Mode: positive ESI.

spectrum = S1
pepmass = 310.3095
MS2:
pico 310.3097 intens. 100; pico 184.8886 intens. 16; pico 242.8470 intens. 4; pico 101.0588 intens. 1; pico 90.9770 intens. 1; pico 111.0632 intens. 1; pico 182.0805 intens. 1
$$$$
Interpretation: No confident match or formula. It comes off at 7.1 min.

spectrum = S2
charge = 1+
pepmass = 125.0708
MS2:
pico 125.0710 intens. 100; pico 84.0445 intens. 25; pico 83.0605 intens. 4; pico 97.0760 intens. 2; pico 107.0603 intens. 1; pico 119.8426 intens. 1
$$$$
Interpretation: Composition C6H9N2O+; not identified further. (p = 1.00). It comes off at 7.5 min.
Peak formulas, by exact mass: 83.0605 C4H7N2+ loss of C2H2O; 84.0445 C4H6NO+ loss of C2H3N; 97.0760 C5H9N2+ loss of CO; 125.0710 precursor

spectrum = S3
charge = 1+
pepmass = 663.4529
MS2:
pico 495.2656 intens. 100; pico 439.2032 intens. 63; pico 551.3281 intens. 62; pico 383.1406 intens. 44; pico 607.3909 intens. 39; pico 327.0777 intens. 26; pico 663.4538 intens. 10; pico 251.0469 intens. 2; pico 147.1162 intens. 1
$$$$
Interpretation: Neutral formula C42H63O4P ([M+H]+); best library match Tris(2,4-di-tert-butylphenyl)phosphate, SMILES CC(C)(C)c1ccc(OP(=O)(Oc2ccc(C(C)(C)C)cc2C(C)(C)C)Oc2ccc(C(C)(C)C)cc2C(C)(C)C)c(C(C)(C)C)c1. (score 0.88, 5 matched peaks). It comes off at 8.6 min.
Peak formulas, by exact mass: 383.1406 C22H24O4P+; 439.2032 C26H32O4P+; 495.2656 C30H40O4P+ loss of C12H24; 551.3281 C34H48O4P+ loss of C8H16; 607.3909 C38H56O4P+ loss of C4H8; 663.4538 precursor

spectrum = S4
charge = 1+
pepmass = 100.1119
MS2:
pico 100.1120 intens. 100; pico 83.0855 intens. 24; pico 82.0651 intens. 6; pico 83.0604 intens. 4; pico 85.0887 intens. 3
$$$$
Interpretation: Composition C6H14N+; not identified further. (p = 1.00). It comes off at 7.1 min.
Peak formulas, by exact mass: 83.0855 C6H11+ loss of NH3; 100.1120 precursor

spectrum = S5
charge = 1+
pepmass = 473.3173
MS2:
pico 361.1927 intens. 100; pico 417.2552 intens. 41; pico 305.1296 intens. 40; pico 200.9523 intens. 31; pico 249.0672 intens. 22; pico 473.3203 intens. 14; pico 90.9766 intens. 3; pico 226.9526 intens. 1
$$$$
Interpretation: Ion C29H46O3P+, likely [M+H]+ of C29H45O3P; structure open. Likely class: Benzene and substituted derivatives. (p = 0.91). It comes off at 7.3 min.
Structure candidates for C29H45O3P [M+H]+, most likely first: CC(C)(C)c1ccc(OP(C)(=O)Oc2ccc(C(C)(C)C)cc2C(C)(C)C)c(C(C)(C)C)c1: 25%; bis(2,4-ditert-butylphenyl) methyl phosphite, COP(Oc1ccc(C(C)(C)C)cc1C(C)(C)C)Oc1ccc(C(C)(C)C)cc1C(C)(C)C: 14%; Cc1cc(C(C)(C)C)c(OP(O)Oc2ccc(C(C)(C)C)cc2C(C)(C)C)c(C(C)(C)C)c1: 11%; none of these: 50%
Peak formulas, by exact mass: 249.0672 C13H14O3P+; 305.1296 C17H22O3P+ loss of C12H24; 361.1927 C21H30O3P+ loss of C8H16; 417.2552 C25H38O3P+ loss of C4H8; 473.3203 precursor

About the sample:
Organism or sample type: Homo sapiens
Acquired on: Q Exactive
Run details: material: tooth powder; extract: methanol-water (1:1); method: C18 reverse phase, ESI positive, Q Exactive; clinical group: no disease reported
Study: phase2 1000 teeth
